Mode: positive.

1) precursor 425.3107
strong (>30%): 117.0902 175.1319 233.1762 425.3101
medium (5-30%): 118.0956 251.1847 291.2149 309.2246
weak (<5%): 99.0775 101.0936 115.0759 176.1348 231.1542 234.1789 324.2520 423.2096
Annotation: PPG (7), CC(O)COC(C)COC(C)COC(C)COC(C)COC(C)COC(C)CO or a close isomer (C21H44O8, [M+H]+). Class: Organooxygen compounds. It comes off at 141 s.
Peak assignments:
- 117.0902 C6H13O2+
- 175.1319 C9H19O3+
- 233.1762 C12H25O4+
- 251.1847 C12H27O5+
- 291.2149 C15H31O5+
- 309.2246 C15H33O6+
- 425.3101 precursor
Candidates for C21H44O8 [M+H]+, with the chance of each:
- 33% PPG (7), CC(O)COC(C)COC(C)COC(C)COC(C)COC(C)COC(C)CO
- 7% CC(O)COCC(C)OCC(C)OCC(C)OCC(C)OCC(C)OCC(C)O
- 6% OCCCOCCCOCCCOCCCOCCCOCCCOCCCO
- 54% something else

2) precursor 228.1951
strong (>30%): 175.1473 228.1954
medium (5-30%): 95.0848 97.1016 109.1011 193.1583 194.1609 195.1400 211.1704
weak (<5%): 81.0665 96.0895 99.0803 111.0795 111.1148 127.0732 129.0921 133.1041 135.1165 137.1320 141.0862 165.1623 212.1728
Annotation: Composition C13H26NO2+; not identified further. Class: Fatty Acyls. It comes off at 146 s.
Peak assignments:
- 95.0848 C7H11+
- 97.1016 C7H13+
- 99.0803 C6H11O+
- 109.1011 C8H13+
- 111.0795 C7H11O+
- 129.0921 C7H13O2+ (C6H13N lost)
- 135.1165 C10H15+ (C3H11NO2 lost)
- 137.1320 C10H17+ (C3H9NO2 lost)
- 175.1473 C13H19+ (2 H2O + NH3 lost)
- 193.1583 C13H21O+ (H2O + NH3 lost)
- 211.1704 C13H23O2+ (NH3 lost)
- 228.1954 precursor

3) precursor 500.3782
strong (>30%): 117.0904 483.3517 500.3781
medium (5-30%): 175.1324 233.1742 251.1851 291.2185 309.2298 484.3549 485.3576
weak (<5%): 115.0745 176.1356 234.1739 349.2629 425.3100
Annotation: PPG (8), CC(O)COC(C)COC(C)COC(C)COC(C)COC(C)COC(C)COC(C)CO or a close isomer (C24H50O9, [M+NH4]+). Class: Organooxygen compounds. It comes off at 148 s.
Peak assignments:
- 117.0904 C6H13O2+
- 175.1324 C9H19O3+
- 233.1742 C12H25O4+
- 251.1851 C12H27O5+
- 483.3517 C24H51O9+ (NH3 lost)
- 500.3781 precursor
Candidates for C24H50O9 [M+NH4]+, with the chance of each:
- 23% PPG (8), CC(O)COC(C)COC(C)COC(C)COC(C)COC(C)COC(C)COC(C)CO
- 8% CC(O)COC(C)COC(C)COC(C)COCC(C)OCC(C)OCC(C)OCC(C)O
- 4% OCCCOCCCOCCCOCCCOCCCOCCCOCCCOCCCO
- 65% something else

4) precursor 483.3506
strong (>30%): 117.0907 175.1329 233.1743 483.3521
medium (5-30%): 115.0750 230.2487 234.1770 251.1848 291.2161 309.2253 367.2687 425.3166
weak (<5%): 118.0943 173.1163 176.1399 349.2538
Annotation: Composition C24H51O9+; not identified further. Class: Organooxygen compounds. May be an in-source fragment of scan 3. It comes off at 148 s.
Peak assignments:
- 115.0750 C6H11O2+
- 117.0907 C6H13O2+
- 175.1329 C9H19O3+
- 233.1743 C12H25O4+
- 251.1848 C12H27O5+
- 291.2161 C15H31O5+
- 309.2253 C15H33O6+
- 367.2687 C18H39O7+
- 483.3521 precursor

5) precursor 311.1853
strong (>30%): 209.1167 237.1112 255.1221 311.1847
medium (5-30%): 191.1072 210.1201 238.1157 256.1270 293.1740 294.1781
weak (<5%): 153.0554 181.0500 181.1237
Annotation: C17H27O5+; most likely C17H26O5 as [M+H]+. No structure assigned. It comes off at 152 s.
Peak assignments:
- 153.0554 C8H9O3+
- 181.0500 C9H9O4+
- 191.1072 C12H15O2+
- 209.1167 C12H17O3+
- 237.1112 C13H17O4+ (C4H10O lost)
- 255.1221 C13H19O5+ (C4H8 lost)
- 293.1740 C17H25O4+ (H2O lost)
- 311.1847 precursor

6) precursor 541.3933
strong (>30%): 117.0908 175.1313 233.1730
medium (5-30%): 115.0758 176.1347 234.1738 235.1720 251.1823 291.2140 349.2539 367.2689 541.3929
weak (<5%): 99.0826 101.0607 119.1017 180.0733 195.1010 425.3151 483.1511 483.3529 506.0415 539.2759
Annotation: Unassigned. It comes off at 153 s.

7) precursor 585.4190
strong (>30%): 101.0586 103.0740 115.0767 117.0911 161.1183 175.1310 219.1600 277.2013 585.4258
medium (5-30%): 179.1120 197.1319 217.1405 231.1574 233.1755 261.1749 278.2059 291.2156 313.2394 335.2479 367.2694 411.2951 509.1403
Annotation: Unknown. It comes off at 153 s.

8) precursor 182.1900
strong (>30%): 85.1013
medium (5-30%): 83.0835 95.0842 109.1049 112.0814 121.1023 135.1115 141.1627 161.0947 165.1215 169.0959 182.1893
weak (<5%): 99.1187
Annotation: Composition C12H24N+; not identified further. It comes off at 162 s.
Peak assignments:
- 85.1013 C6H13+ (C6H11N lost)
- 95.0842 C7H11+ (C5H13N lost)
- 141.1627 C10H21+ (C2H3N lost)
- 182.1893 precursor

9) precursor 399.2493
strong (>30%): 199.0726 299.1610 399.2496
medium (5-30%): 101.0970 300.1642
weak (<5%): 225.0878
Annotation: [M+H]+ of Tri(butoxyethyl)phosphate (C18H39O7P); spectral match. CCCCOCCOP(=O)(OCCOCCCC)OCCOCCCC The isomer CCCCOC(C)OP(=O)(OC(C)OCCCC)OC(C)OCCCC fits about as well. (Organic acids and derivatives > Organic phosphoric acids and derivatives). It comes off at 167 s.
Peak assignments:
- 101.0970 C6H13O+
- 199.0726 C6H16O5P+
- 225.0878 C8H18O5P+
- 299.1610 C12H28O6P+
- 399.2496 precursor

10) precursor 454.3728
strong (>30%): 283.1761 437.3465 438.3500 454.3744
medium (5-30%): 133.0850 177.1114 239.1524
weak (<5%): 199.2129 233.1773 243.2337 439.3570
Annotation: C23H52NO7+; most likely C23H48O7 as [M+NH4]+. No structure assigned. Class: Organooxygen compounds. It comes off at 170 s.
Peak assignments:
- 133.0850 C6H13O3+
- 177.1114 C8H17O4+
- 283.1761 C12H27O7+
- 437.3465 C23H49O7+ (NH3 lost)
- 454.3744 precursor
Candidates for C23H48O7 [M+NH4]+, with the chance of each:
- 50% CCCCCCCCCCCOCCOCCOCCOCCOCCOCCO
- 50% something else

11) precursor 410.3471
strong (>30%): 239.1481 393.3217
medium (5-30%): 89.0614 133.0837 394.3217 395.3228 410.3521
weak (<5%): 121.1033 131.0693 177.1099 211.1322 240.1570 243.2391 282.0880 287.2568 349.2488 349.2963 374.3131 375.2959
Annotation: C21H48NO6+; most likely C21H44O6 as [M+NH4]+. No structure assigned. Class: Organooxygen compounds. It comes off at 171 s.
Peak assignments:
- 239.1481 C10H23O6+
- 349.2963 C19H41O5+ (C2H7NO lost)
- 393.3217 C21H45O6+ (NH3 lost)
- 410.3521 precursor
Candidates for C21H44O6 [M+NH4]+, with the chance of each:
- 45% 2-[2-[2-[2-(2-undecoxyethoxy)ethoxy]ethoxy]ethoxy]ethanol, CCCCCCCCCCCOCCOCCOCCOCCOCCO
- 9% CC(C)CCCCCCCCOCCOCCOCCOCCOCCO
- 7% CCC(C)CCCCCCCOCCOCCOCCOCCOCCO
- 4% CCCCCCCC(C)CCOCCOCCOCCOCCOCCO
- 35% something else

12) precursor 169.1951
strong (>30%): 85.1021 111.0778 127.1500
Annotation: Composition C12H25+; not identified further. It comes off at 175 s.
Peak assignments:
- 85.1021 C6H13+ (C6H12 lost)

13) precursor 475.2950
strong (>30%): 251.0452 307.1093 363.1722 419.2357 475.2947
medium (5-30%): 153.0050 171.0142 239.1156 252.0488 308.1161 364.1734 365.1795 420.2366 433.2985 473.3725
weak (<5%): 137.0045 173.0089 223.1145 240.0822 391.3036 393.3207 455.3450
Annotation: C28H44O4P+; most likely C28H43O4P as [M+H]+. No structure assigned. It comes off at 201 s.
Peak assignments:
- 251.0452 C12H12O4P+
- 307.1093 C16H20O4P+
- 363.1722 C20H28O4P+
- 419.2357 C24H36O4P+ (C4H8 lost)
- 475.2947 precursor
Candidates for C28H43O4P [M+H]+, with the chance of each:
- 34% bis(2,4-ditert-butylphenyl) hydrogen phosphate, CC(C)(C)c1ccc(OP(=O)(O)Oc2ccc(C(C)(C)C)cc2C(C)(C)C)c(C(C)(C)C)c1
- 4% bis(3,5-ditert-butylphenyl) hydrogen phosphate, CC(C)(C)c1cc(OP(=O)(O)Oc2cc(C(C)(C)C)cc(C(C)(C)C)c2)cc(C(C)(C)C)c1
- 62% something else

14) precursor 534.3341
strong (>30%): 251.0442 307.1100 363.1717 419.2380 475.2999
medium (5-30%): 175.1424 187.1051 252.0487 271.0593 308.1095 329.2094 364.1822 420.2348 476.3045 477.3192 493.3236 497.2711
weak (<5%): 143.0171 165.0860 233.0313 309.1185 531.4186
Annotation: Composition C30H49NO5P+; not identified further. It comes off at 204 s.
Peak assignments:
- 307.1100 C16H20O4P+
- 363.1717 C20H28O4P+
- 364.1822 C20H29O4P+•
- 475.2999 C28H44O4P+ (C2H5NO lost)

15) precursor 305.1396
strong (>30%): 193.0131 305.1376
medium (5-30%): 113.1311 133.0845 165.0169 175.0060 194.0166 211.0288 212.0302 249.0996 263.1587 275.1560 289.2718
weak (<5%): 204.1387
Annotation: Composition C17H21O5+; not identified further. May be an in-source fragment. It comes off at 468 s.
Peak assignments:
- 165.0169 C8H5O4+
- 193.0131 C9H5O5+
- 305.1376 precursor

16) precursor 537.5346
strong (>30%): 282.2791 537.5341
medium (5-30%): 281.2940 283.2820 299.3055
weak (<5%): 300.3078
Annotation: C34H69N2O2+; most likely C34H68N2O2 as [M+H]+. No structure assigned. Class: Fatty Acyls. It comes off at 517 s.
Peak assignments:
- 281.2940 C18H37N2+
- 282.2791 C18H36NO+
- 299.3055 C18H39N2O+
- 537.5341 precursor
Candidates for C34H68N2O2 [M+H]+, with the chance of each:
- 56% N-[2-(hexadecanoylamino)ethyl]hexadecanamide, CCCCCCCCCCCCCCCC(=O)NCCNC(=O)CCCCCCCCCCCCCCC
- 44% something else

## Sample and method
Acquired on: maXis
This injection: run type: blank
Title: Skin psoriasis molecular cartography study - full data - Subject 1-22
